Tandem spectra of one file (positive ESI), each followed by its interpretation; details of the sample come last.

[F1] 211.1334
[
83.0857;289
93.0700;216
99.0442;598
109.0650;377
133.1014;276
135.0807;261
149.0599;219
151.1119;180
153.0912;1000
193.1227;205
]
Composition C12H19O3+; not identified further. Estimated probability 1.00. Observed at 2.5 min.
Fragment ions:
83.0857 = C6H11+
93.0700 = C7H9+
99.0442 = C5H7O2+
109.0650 = C7H9O+
133.1014 = C10H13+ (loss of C2H6O3)
135.0807 = C9H11O+ (loss of C3H8O2)
149.0599 = C9H9O2+ (loss of C3H10O)
151.1119 = C10H15O+ (loss of C2H4O2)
153.0912 = C9H13O2+ (loss of C3H6O)
193.1227 = C12H17O2+ (loss of H2O)

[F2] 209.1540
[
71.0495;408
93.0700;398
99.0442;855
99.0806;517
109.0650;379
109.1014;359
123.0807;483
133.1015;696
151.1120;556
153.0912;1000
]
Composition C13H21O2+; not identified further. Estimated probability 1.00. Observed at 2.5 min.
Fragment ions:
71.0495 = C4H7O+
93.0700 = C7H9+
99.0442 = C5H7O2+
99.0806 = C6H11O+
109.0650 = C7H9O+
109.1014 = C8H13+
123.0807 = C8H11O+ (loss of C5H10O)
133.1015 = C10H13+ (loss of C3H8O2)
151.1120 = C10H15O+ (loss of C3H6O)
153.0912 = C9H13O2+ (loss of C4H8)

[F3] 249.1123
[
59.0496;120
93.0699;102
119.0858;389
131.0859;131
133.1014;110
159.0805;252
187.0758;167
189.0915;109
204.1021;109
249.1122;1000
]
Composition C14H17O4+; not identified further. Estimated probability 1.00. Observed at 2.9 min.
Fragment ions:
59.0496 = C3H7O+
93.0699 = C7H9+
119.0858 = C9H11+
131.0859 = C10H11+
133.1014 = C10H13+
159.0805 = C11H11O+ (loss of C3H6O3)
187.0758 = C12H11O2+ (loss of C2H6O2)
189.0915 = C12H13O2+ (loss of C2H4O2)
249.1122 = C14H17O4+ (precursor)

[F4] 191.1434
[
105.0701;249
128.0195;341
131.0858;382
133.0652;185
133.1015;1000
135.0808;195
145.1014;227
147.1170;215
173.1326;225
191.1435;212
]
Composition C13H19O+; not identified further. Estimated probability 1.00. Observed at 2.7 min.
Fragment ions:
105.0701 = C8H9+ (loss of C5H10O)
131.0858 = C10H11+ (loss of C3H8O)
133.0652 = C9H9O+ (loss of C4H10)
133.1015 = C10H13+ (loss of C3H6O)
135.0808 = C9H11O+ (loss of C4H8)
145.1014 = C11H13+ (loss of C2H6O)
147.1170 = C11H15+ (loss of C2H4O)
173.1326 = C13H17+ (loss of H2O)
191.1435 = C13H19O+ (precursor)

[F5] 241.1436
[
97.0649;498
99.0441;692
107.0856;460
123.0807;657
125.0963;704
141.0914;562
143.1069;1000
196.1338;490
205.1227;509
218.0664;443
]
Composition C13H21O4+; not identified further. Estimated probability 0.98. Observed at 3.0 min.
Ranked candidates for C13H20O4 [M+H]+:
CC(=O)C=CC1(O)C2(C)COC1(C)CC(O)C2 8%
6,6-dimethylundecane-2,5,7,10-tetrone, CC(=O)CCC(=O)C(C)(C)C(=O)CCC(C)=O (in silico) 3%
something else 89%
Fragment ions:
97.0649 = C6H9O+
99.0441 = C5H7O2+
107.0856 = C8H11+
123.0807 = C8H11O+
125.0963 = C8H13O+
141.0914 = C8H13O2+
143.1069 = C8H15O2+ (loss of C5H6O2)
205.1227 = C13H17O2+ (loss of 2 H2O)

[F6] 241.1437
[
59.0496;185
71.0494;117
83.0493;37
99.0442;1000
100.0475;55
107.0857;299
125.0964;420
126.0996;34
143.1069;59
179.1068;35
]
Composition C13H21O4+; not identified further. Estimated probability 0.99. Observed at 2.7 min.
Fragment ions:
59.0496 = C3H7O+
71.0494 = C4H7O+
99.0442 = C5H7O2+
107.0857 = C8H11+
125.0964 = C8H13O+
143.1069 = C8H15O2+ (loss of C5H6O2)

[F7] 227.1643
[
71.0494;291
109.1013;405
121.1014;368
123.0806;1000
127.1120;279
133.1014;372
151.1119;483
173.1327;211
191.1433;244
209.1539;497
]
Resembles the [M+H]+ spectrum of 7-methylidene-10-oxo-4-propan-2-ylundec-5-enoic acid (C=C(C=CC(CCC(=O)O)C(C)C)CCC(C)=O, m/z 253.1798); the precursor differs by -C2H2. So [M+H]+ of C13H22O3. Treat the relationship as a lead only. Observed at 2.6 min.
Fragment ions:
71.0494 = C4H7O+
109.1013 = C8H13+
121.1014 = C9H13+
123.0806 = C8H11O+
127.1120 = C8H15O+
133.1014 = C10H13+ (loss of C3H10O3)
151.1119 = C10H15O+ (loss of C3H8O2)
173.1327 = C13H17+ (loss of 3 H2O)
191.1433 = C13H19O+ (loss of 2 H2O)
209.1539 = C13H21O2+ (loss of H2O)

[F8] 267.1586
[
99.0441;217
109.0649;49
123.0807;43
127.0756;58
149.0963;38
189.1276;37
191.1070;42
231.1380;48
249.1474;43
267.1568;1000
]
Not annotated. Observed at 2.8 min.

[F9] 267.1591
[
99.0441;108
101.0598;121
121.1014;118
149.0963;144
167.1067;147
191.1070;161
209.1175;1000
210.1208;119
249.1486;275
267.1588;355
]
Composition C15H23O4+; not identified further. Estimated probability 1.00. Observed at 3.0 min.
Fragment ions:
99.0441 = C5H7O2+
101.0598 = C5H9O2+
121.1014 = C9H13+
149.0963 = C10H13O+
167.1067 = C10H15O2+
191.1070 = C12H15O2+ (loss of C3H8O2)
209.1175 = C12H17O3+ (loss of C3H6O)
249.1486 = C15H21O3+ (loss of H2O)
267.1588 = C15H23O4+ (precursor)

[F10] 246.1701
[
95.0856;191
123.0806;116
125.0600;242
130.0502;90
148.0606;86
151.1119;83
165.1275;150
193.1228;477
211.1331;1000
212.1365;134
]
Composition C12H24NO4+; not identified further. Estimated probability 1.00. Observed at 2.8 min.
Fragment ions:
95.0856 = C7H11+
123.0806 = C8H11O+
125.0600 = C7H9O2+
151.1119 = C10H15O+ (loss of C2H9NO3)
165.1275 = C11H17O+ (loss of CH7NO3)
193.1228 = C12H17O2+ (loss of 2 H2O + NH3)
211.1331 = C12H19O3+ (loss of H2O + NH3)

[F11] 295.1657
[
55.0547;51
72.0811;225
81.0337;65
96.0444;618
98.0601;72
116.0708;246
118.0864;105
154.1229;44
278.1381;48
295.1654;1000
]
Composition C15H23N2O4+; not identified further. Class: Carboxylic acids and derivatives. Estimated probability 0.93. Observed at 2.6 min.
Fragment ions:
55.0547 = C4H7+
72.0811 = C4H10N+
81.0337 = C5H5O+
96.0444 = C5H6NO+
98.0601 = C5H8NO+
116.0708 = C5H10NO2+
118.0864 = C5H12NO2+
154.1229 = C9H16NO+
278.1381 = C15H20NO4+ (loss of NH3)
295.1654 = C15H23N2O4+ (precursor)

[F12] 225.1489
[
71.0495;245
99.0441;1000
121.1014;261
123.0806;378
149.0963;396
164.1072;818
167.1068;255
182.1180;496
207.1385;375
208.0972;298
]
C13H21O3+; most likely C13H20O3 as [M+H]+. No structure assigned. Estimated probability 0.96. Observed at 2.6 min.
Fragment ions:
71.0495 = C4H7O+
99.0441 = C5H7O2+
121.1014 = C9H13+
123.0806 = C8H11O+
149.0963 = C10H13O+ (loss of C3H8O2)
167.1068 = C10H15O2+ (loss of C3H6O)
207.1385 = C13H19O2+ (loss of H2O)

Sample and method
Organism: Homo sapiens
MS platform: Q Exactive
Study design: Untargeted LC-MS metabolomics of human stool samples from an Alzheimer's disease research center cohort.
Material: stool
Title: U19 Stanford ADRC Samples
